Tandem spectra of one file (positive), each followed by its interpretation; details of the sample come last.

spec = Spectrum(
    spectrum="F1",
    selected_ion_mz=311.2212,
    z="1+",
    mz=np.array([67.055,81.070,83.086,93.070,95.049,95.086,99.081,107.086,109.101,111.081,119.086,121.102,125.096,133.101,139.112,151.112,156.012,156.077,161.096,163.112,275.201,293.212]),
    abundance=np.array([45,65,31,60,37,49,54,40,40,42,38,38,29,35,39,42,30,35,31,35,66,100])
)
Composition C18H31O4+; not identified further. Estimated probability 1.00. It comes off at 3.9 min.
Peak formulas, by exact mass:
- 67.055: C5H7+
- 81.070: C6H9+
- 83.086: C6H11+
- 93.070: C7H9+
- 95.049: C6H7O+
- 95.086: C7H11+
- 99.081: C6H11O+
- 107.086: C8H11+
- 109.101: C8H13+
- 111.081: C7H11O+
- 119.086: C9H11+
- 121.102: C9H13+
- 125.096: C8H13O+
- 133.101: C10H13+
- 139.112: C9H15O+
- 151.112: C10H15O+
- 161.096: C11H13O+
- 163.112: C11H15O+
- 275.201: C18H27O2+
- 293.212: C18H29O3+

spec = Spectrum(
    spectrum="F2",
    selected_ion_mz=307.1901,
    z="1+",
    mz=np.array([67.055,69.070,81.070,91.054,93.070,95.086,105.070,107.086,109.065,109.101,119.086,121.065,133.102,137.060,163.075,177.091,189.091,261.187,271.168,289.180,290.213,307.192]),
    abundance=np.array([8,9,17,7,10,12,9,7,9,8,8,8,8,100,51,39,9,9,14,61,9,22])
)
Composition C18H27O4+; not identified further. Estimated probability 0.99. It comes off at 3.9 min.
Peak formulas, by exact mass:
- 67.055: C5H7+
- 69.070: C5H9+
- 81.070: C6H9+
- 91.054: C7H7+
- 93.070: C7H9+
- 95.086: C7H11+
- 105.070: C8H9+
- 107.086: C8H11+
- 109.065: C7H9O+
- 109.101: C8H13+
- 119.086: C9H11+
- 121.065: C8H9O+
- 133.102: C10H13+
- 137.060: C8H9O2+
- 163.075: C10H11O2+
- 177.091: C11H13O2+
- 189.091: C12H13O2+
- 271.168: C18H23O2+
- 289.180: C18H25O3+
- 307.192: C18H27O4+ precursor

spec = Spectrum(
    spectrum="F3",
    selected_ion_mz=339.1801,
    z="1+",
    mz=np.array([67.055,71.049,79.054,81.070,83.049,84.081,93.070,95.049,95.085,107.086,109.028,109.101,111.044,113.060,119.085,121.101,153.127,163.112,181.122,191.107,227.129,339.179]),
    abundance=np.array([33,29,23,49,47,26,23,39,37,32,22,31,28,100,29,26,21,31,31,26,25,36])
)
Precursor ion composition C18H27O6+; no structure assigned. It comes off at 4.0 min.
Peak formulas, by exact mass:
- 67.055: C5H7+
- 71.049: C4H7O+
- 79.054: C6H7+
- 81.070: C6H9+
- 83.049: C5H7O+
- 93.070: C7H9+
- 95.049: C6H7O+
- 95.085: C7H11+
- 107.086: C8H11+
- 109.028: C6H5O2+
- 109.101: C8H13+
- 111.044: C6H7O2+
- 113.060: C6H9O2+
- 119.085: C9H11+
- 121.101: C9H13+
- 153.127: C10H17O+
- 163.112: C11H15O+
- 181.122: C11H17O2+
- 191.107: C12H15O2+
- 227.129: C12H19O4+
- 339.179: C18H27O6+ precursor

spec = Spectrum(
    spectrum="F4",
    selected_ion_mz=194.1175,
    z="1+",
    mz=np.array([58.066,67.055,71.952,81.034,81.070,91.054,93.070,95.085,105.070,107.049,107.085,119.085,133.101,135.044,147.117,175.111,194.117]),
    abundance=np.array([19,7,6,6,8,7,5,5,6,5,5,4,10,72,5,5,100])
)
Composition C11H16NO2+; not identified further. Estimated probability 1.00. It comes off at 4.0 min.
Peak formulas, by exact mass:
- 58.066: C3H8N+
- 67.055: C5H7+
- 81.034: C5H5O+
- 81.070: C6H9+
- 91.054: C7H7+
- 93.070: C7H9+
- 95.085: C7H11+
- 105.070: C8H9+
- 107.049: C7H7O+
- 107.085: C8H11+
- 119.085: C9H11+
- 133.101: C10H13+
- 135.044: C8H7O2+
- 194.117: C11H16NO2+ precursor
Candidates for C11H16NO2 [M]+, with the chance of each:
- (4-carboxyphenyl)methyl-trimethylazanium, C[N+](C)(C)Cc1ccc(C(=O)O)cc1 (0.30)
- something else (0.70)

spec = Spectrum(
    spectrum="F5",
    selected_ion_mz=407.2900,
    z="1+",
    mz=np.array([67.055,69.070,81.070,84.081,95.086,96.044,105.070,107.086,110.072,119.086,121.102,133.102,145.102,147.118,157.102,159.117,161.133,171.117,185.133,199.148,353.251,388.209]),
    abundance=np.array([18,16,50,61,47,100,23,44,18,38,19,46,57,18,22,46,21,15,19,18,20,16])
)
Not annotated. It comes off at 4.0 min.

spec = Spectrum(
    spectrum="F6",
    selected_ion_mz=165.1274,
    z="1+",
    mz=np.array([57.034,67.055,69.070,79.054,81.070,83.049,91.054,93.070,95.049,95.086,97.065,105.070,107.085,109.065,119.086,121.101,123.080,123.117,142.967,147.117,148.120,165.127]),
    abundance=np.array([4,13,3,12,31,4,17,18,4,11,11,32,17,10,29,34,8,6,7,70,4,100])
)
Composition C11H17O+; not identified further. May be an in-source fragment. Estimated probability 1.00. It comes off at 4.0 min.
Peak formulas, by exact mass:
- 57.034: C3H5O+
- 67.055: C5H7+
- 69.070: C5H9+
- 79.054: C6H7+
- 81.070: C6H9+
- 83.049: C5H7O+
- 91.054: C7H7+
- 93.070: C7H9+
- 95.049: C6H7O+
- 95.086: C7H11+
- 97.065: C6H9O+
- 105.070: C8H9+
- 107.085: C8H11+
- 109.065: C7H9O+
- 119.086: C9H11+
- 121.101: C9H13+
- 123.080: C8H11O+
- 123.117: C9H15+
- 147.117: C11H15+
- 165.127: C11H17O+ precursor

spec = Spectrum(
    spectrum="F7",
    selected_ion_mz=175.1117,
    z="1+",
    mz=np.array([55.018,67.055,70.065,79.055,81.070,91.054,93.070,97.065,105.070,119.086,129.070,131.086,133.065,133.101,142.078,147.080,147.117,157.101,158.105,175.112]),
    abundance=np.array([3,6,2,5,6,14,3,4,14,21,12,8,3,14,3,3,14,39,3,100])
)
Composition C12H15O+; not identified further. May be an in-source fragment. Estimated probability 1.00. It comes off at 4.1 min.
Peak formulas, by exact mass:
- 55.018: C3H3O+
- 67.055: C5H7+
- 79.055: C6H7+
- 81.070: C6H9+
- 91.054: C7H7+
- 93.070: C7H9+
- 97.065: C6H9O+
- 105.070: C8H9+
- 119.086: C9H11+
- 129.070: C10H9+
- 131.086: C10H11+
- 133.065: C9H9O+
- 133.101: C10H13+
- 147.080: C10H11O+
- 147.117: C11H15+
- 157.101: C12H13+
- 175.112: C12H15O+ precursor

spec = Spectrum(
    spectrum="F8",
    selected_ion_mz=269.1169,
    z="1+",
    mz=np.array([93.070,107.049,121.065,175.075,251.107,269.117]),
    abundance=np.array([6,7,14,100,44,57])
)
Composition C17H17O3+; not identified further. Estimated probability 1.00. It comes off at 4.1 min.
Peak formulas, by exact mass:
- 93.070: C7H9+
- 107.049: C7H7O+
- 121.065: C8H9O+
- 175.075: C11H11O2+
- 251.107: C17H15O2+
- 269.117: C17H17O3+ precursor

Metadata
Organism or sample type: Mus musculus
MS platform: Q Exactive
Time: necropsy
Strain: C57BL/6N
Latitude and longitude as deposited: 42.06 N, 87.67 W
Extract: methanol-water (1:1)
Method: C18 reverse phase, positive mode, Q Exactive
Material: stool
Treatment: MV
Sleep: sleep deprivation
Title: ONR Primary - Stool
